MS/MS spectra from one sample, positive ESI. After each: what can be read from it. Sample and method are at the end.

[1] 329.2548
strong (>30%): 329.255 [C16H33N4O3+ (precursor)]
medium (5-30%): 112.087 [C5H10N3+] 115.087 [C5H11N2O+] 116.071 [C5H10NO2+] 158.093 [C6H12N3O2+ (piece *C(CCCN=C(N)N)C(=O)O)] 175.119 [C6H15N4O2+ (piece *NC(CCCN=C(N)N)C(=O)O)] 269.223 [C15H29N2O2+ loss of CH4N2O] 270.206 [C15H28NO3+ (piece *CCCC(NC(=O)CCCCCCCCC)C(=O)O)] 312.228 [C16H30N3O3+ loss of NH3]
weak (<5%): 81.070 [C6H9+] 95.086 [C7H11+] 113.071 [C5H9N2O+] 114.103 [C5H12N3+] 130.098 [C5H12N3O+] 155.143 [C10H19O+ (piece *C(=O)CCCCCCCCC)] 157.109 [C6H13N4O+] 159.077 172.170 [C10H22NO+ (piece *NC(=O)CCCCCCCCC)] 266.222 [C15H28N3O+ loss of CH5NO2] 311.243 [C16H31N4O2+ loss of H2O]
Assignment: Putatively C10:0 N-Acyl Arginine (C16H32N4O3, [M+H]+): CCCCCCCCCC(=O)NC(CCCN=C(N)N)C(=O)O. tR 215 s.

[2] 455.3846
strong (>30%): 116.071 [C5H10NO2+] 455.385 [C26H51N2O4+ (precursor)]
medium (5-30%): 112.076 [C6H10NO+] 158.081 [C7H12NO3+] 378.301 [C23H40NO3+ loss of C3H11NO] 396.311 [C23H42NO4+ loss of C3H9N]
weak (<5%): 81.070 [C6H9+] 83.086 88.076 [C4H10NO+] 95.086 [C7H11+] 97.101 109.101 [C8H13+] 114.055 123.117 155.010 299.258 [C18H35O3+] 300.262 301.264 332.295
Assignment: Ion formula C26H51N2O4+; adduct and structure open. Class: Carboxylic acids and derivatives. (p = 1.00). tR 297 s.

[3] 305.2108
strong (>30%): 91.054 [C7H7+] 117.070 [C9H9+] 131.086 [C10H11+] 305.211 [C19H29O3+ (precursor)]
medium (5-30%): 105.070 [C8H9+] 109.101 [C8H13+] 119.086 [C9H11+] 121.101 [C9H13+] 129.070 [C10H9+] 135.117 [C10H15+] 143.086 [C11H11+] 145.101 [C11H13+] 157.101 [C12H13+] 171.117 [C13H15+] 213.164 [C16H21+ loss of C3H8O3] 231.175 [C16H23O+ loss of C3H6O2]
weak (<5%): 81.070 83.086 93.070 95.086 [C7H11+] 107.086 133.101
Assignment: Ion formula C19H29O3+; adduct and structure open. (p = 1.00). tR 255 s.

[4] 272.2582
strong (>30%): 254.248 [C16H32NO+ loss of H2O] 272.258 [C16H34NO2+ (precursor)]
medium (5-30%): 86.060 [C4H8NO+] 100.076 [C5H10NO+]
weak (<5%): 104.071 118.086 [C5H12NO2+]
Assignment: Likely formula C16H33NO2 ([M+H]+, ion C16H34NO2+). (p = 0.81). tR 269 s.
Candidates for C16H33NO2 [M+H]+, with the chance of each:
  CCCCCCCCCCCCN1CCOC(O)C1 (in silico), p=11%
  not listed, p=89%

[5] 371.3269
strong (>30%): 84.081 [C5H10N+] 129.102 [C6H13N2O+] 130.086 [C6H12NO2+] 371.327 [C21H43N2O3+ (precursor)]
medium (5-30%): 147.113 [C6H15N2O2+]
weak (<5%): 95.086 [C7H11+] 101.107 [C5H13N2+] 308.294 [C20H38NO+ loss of CH5NO2] 335.306 [C21H39N2O+ loss of 2 H2O] 353.317 [C21H41N2O2+ loss of H2O] 354.300 [C21H40NO3+ loss of NH3]
Assignment: C21H42N2O3, [M+H]+, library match (level 2). SMILES C(CCCCCCCCCCCC)CC(=O)NC(CCCCN)C(=O)O The spectrum does not place double bonds or branches. tR 292 s.

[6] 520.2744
strong (>30%): 115.087 [C5H11N2O+] 226.119 [C10H16N3O3+]
medium (5-30%): 84.045 [C4H6NO+] 86.097 [C5H12N+] 101.071 [C4H9N2O+] 132.102 [C6H14NO2+] 136.076 [C8H10NO+] 198.124 [C9H16N3O2+] 246.124 [C13H16N3O2+] 247.108 [C13H15N2O3+] 274.118 [C14H16N3O3+] 295.165 [C15H23N2O4+] 389.182 [C19H25N4O5+] 405.214 [C20H29N4O5+] 503.250 [C25H35N4O7+ loss of NH3] 520.277 [C25H38N5O7+ (precursor)]
weak (<5%): 129.066 [C5H9N2O2+] 157.061 202.086 209.092 264.134 [C13H18N3O3+] 292.129 [C14H18N3O4+] 423.223
Assignment: Likely formula C25H37N5O7 ([M+H]+, ion C25H38N5O7+). Class: Polypeptides. (p = 1.00). tR 293 s.

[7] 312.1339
strong (>30%): 266.129 [C16H16N3O+ loss of CH2O2] 312.134 [C17H18N3O3+ (precursor)]
medium (5-30%): 185.071 [C11H9N2O+] 213.066 [C12H9N2O2+ loss of C5H9NO] 248.118 [C16H14N3+ loss of CH2O2 + H2O]
weak (<5%): 167.060
Assignment: Likely formula C17H17N3O3 ([M+H]+, ion C17H18N3O3+). (p = 1.00). tR 278 s.
Candidates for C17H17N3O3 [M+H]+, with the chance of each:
  CC(C)C(NC(=O)c1cc2c(cn1)[nH]c1ccccc12)C(=O)O, p=31%
  CC(C)C(NC(=O)c1nccc2c1[nH]c1ccccc12)C(=O)O (in silico), p=9%
  not listed, p=60%

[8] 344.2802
strong (>30%): 85.101 [C6H13+] 102.055 [C4H8NO2+] 106.050 [C3H8NO3+] 120.066 [C4H10NO3+]
medium (5-30%): 76.040 [C2H6NO2+] 88.039 [C3H6NO2+]
weak (<5%): 95.086 [C7H11+] 97.101 130.925 172.102 192.942 256.114 264.081 326.268 [C19H36NO3+ loss of H2O] 344.280 [C19H38NO4+ (precursor)]
Assignment: Ion formula C19H38NO4+; adduct and structure open. Class: Carboxylic acids and derivatives. (p = 1.00). tR 320 s.

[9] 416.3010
strong (>30%): 84.045 [C4H6NO+] 102.055 [C4H8NO2+] 130.050 [C5H8NO3+] 148.061 [C5H10NO4+]
medium (5-30%): 380.280 [C22H38NO4+ loss of 2 H2O] 398.291 [C22H40NO5+ loss of H2O]
weak (<5%): 81.070 83.086 95.086 97.101 [C7H13+] 111.117 121.101 [C9H13+] 135.117 149.132 233.226 251.236 268.262 416.304 [C22H42NO6+ (precursor)]
Assignment: Likely formula C22H41NO6 ([M+H]+, ion C22H42NO6+). Class: Carboxylic acids and derivatives. (p = 1.00). tR 316 s.
Candidates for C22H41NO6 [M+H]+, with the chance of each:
  CCCCCCCCCCCCCCC(O)CC(=O)NC(CCC(=O)O)C(=O)O (in silico), p=19%
  not listed, p=81%

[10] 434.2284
strong (>30%): 120.966 164.008 [C2H8NNaO4P+] 271.227 [C16H31O3+] 391.186 [C16H33NaO7P+ loss of C2H5N]
medium (5-30%): 83.086 [C6H11+] 95.086 [C7H11+] 97.101 [C7H13+] 109.101 [C8H13+] 123.117 [C9H15+] 215.201 [C13H27O2+] 434.228 [C18H38NNaO7P+ (precursor)]
weak (<5%): 81.070 [C6H9+] 145.998 293.208 [C16H30NaO3+]
Assignment: Lipid LPE 13:0 (C18H38NO7P, [M+Na]+); chains and positions are not fixed. (p = 0.94). tR 264 s.

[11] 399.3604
strong (>30%): 84.081 [C5H10N+] 129.102 [C6H13N2O+] 130.086 [C6H12NO2+] 296.295 [C19H38NO+] 399.359 [C23H47N2O3+ (precursor)]
medium (5-30%): 147.113 [C6H15N2O2+]
weak (<5%): 95.086 [C7H11+] 336.326 [C22H42NO+ loss of CH5NO2] 381.350 [C23H45N2O2+ loss of H2O] 382.332 [C23H44NO3+ loss of NH3]
Assignment: [M+H]+, C23H46N2O3, CCCCCCCCCCCCCCCCC(=O)NC(CCCCN)C(=O)O, Lys-C17:0 [level 2] Chain, branch and double-bond positions are not determined. tR 307 s.

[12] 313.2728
strong (>30%): 313.273 [C19H37O3+ (precursor)]
medium (5-30%): 81.070 [C6H9+] 83.086 [C6H11+] 85.101 [C6H13+] 95.086 [C7H11+] 97.101 [C7H13+] 109.101 [C8H13+] 123.117 [C9H15+] 257.247 [C16H33O2+ loss of C3H4O]
weak (<5%): 85.065 [C5H9O+] 89.060 103.075 [C5H11O2+] 111.117 [C8H15+] 117.091 125.132 [C9H17+] 137.133 [C10H17+] 151.148 [C11H19+] 165.164 221.227 239.237 272.295 298.273
Assignment: Ion formula C19H37O3+; adduct and structure open. Class: Glycerolipids. (p = 1.00). tR 305 s.

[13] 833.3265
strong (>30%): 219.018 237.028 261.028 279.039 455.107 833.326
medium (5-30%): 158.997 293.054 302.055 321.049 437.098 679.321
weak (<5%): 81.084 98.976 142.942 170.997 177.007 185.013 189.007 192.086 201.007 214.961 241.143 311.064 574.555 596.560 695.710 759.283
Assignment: No annotation. tR 277 s.

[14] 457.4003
strong (>30%): 116.071 [C5H10NO2+] 457.400 [C26H53N2O4+ (precursor)]
medium (5-30%): 112.076 [C6H10NO+] 158.081 [C7H12NO3+] 380.316 [C23H42NO3+ loss of C3H11NO] 398.327 [C23H44NO4+ loss of C3H9N]
weak (<5%): 83.086 88.076 [C4H10NO+] 97.101 114.055 121.101 282.278 334.311 354.338
Assignment: Ion formula C26H53N2O4+; adduct and structure open. (p = 0.99). tR 306 s.

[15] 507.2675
strong (>30%): 176.993 [C3H7NaO5P+] 195.003 [C3H9NaO6P+] 313.273 [C19H37O3+] 507.267 [C22H45NaO9P+ (precursor)]
medium (5-30%): 95.085 [C7H11+] 269.038 415.224 489.257 [C22H43NaO8P+ loss of H2O]
weak (<5%): 81.070 83.086 97.101 109.101 [C8H13+] 313.238 353.264 375.281 433.230
Assignment: Lipid LPG 16:0 (C22H45O9P, [M+Na]+); chains and positions are not fixed. (p = 0.93). tR 309 s.

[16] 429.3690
strong (>30%): 116.071 [C5H10NO2+] 429.369 [C24H49N2O4+ (precursor)]
medium (5-30%): 158.081 [C7H12NO3+] 352.285 [C21H38NO3+ loss of C3H11NO] 370.296 [C21H40NO4+ loss of C3H9N]
weak (<5%): 83.086 88.076 [C4H10NO+] 97.101 112.076 [C6H10NO+] 114.055 121.101 135.117 237.220 254.248 326.305
Assignment: Ion formula probably C24H49N2O4+. Class: Carboxylic acids and derivatives. (p = 0.69). tR 292 s.

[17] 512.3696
strong (>30%): 115.087 [C5H11N2O+]
medium (5-30%): 84.045 [C4H6NO+] 102.055 [C4H8NO2+] 268.263 [C17H34NO+] 370.296 [C21H40NO4+] 398.290 [C22H40NO5+]
weak (<5%): 97.076 226.119
Assignment: Likely formula C27H49N3O6 ([M+H]+, ion C27H50N3O6+). Class: Carboxylic acids and derivatives. (p = 0.92). tR 310 s.
Candidates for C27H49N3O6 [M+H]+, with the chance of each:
  CCCCCCCCCCCCCCC(O)CC(=O)NC(CCC(=O)O)C(=O)N1CCCC1C(N)=O (in silico), p=6%
  CCCCCCCCCCCCCCC(O)CC(=O)NC(CCC(=O)O)C(=O)NC1CCCNC1=O (in silico), p=4%
  not listed, p=90%

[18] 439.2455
strong (>30%): 155.011 [C3H8O5P+] 285.243 [C17H33O3+]
medium (5-30%): 98.984 [H4O4P+] 123.117 [C9H15+] 421.231
weak (<5%): 81.070 [C6H9+] 85.076 85.101 [C6H13+] 95.086 97.101 381.716
Assignment: Ion formula C20H40O8P+; adduct and structure open. Class: Glycerophospholipids. (p = 0.97). tR 284 s.

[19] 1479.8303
strong (>30%): 115.087 [C5H11N2O+] 226.119 [C10H16N3O3+]
medium (5-30%): 84.045 [C4H6NO+] 86.097 [C5H12N+] 96.081 [C6H10N+] 101.071 [C4H9N2O+] 102.055 [C4H8NO2+] 136.076 [C8H10NO+] 141.102 [C7H13N2O+] 181.097 [C9H13N2O2+] 192.102 [C11H14NO2+] 198.124 [C9H16N3O2+] 198.974 201.087 231.098 [C9H15N2O5+] 237.124 [C12H17N2O3+] 247.108 [C13H15N2O3+] 260.140 [C14H18N3O2+] 265.119 302.134 344.160 520.277
weak (<5%): 153.102 230.081 [C13H12NO3+] 233.129 297.154 376.151 389.184
Assignment: Ion formula C73H115N12O20+; adduct and structure open. (p = 0.97). tR 299 s.

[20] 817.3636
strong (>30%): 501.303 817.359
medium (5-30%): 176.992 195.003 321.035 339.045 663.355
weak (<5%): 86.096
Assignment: Unknown. tR 284 s.

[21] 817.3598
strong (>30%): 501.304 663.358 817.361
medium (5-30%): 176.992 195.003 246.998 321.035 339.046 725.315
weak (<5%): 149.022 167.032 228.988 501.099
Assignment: Unknown. tR 283 s.

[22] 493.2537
strong (>30%): 176.992 [C3H7NaO5P+] 195.003 [C3H9NaO6P+] 299.258 [C18H35O3+] 493.254 [C21H43NaO9P+ (precursor)]
medium (5-30%): 81.070 [C6H9+] 95.086 [C7H11+] 269.040 [C6H15NaO8P+] 401.207 [C18H35NaO6P+ loss of C3H8O3] 475.244 [C21H41NaO8P+ loss of H2O]
weak (<5%): 83.086 85.101 [C6H13+] 97.101 109.101 115.037 123.117 339.251 [C18H36NaO4+] 419.217 [C18H37NaO7P+ loss of C3H6O2]
Assignment: Lipid LPG 15:0 (C21H43O9P, [M+Na]+); chains and positions are not fixed. (p = 0.94). tR 298 s.

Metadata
Organism or sample type: Bacillus subtilis
Acquired on: Q-Exactive
Genotype: surfactin (srf) knockout
Title: SystemWide MS course MZmine-GNPS tutorial Test Data
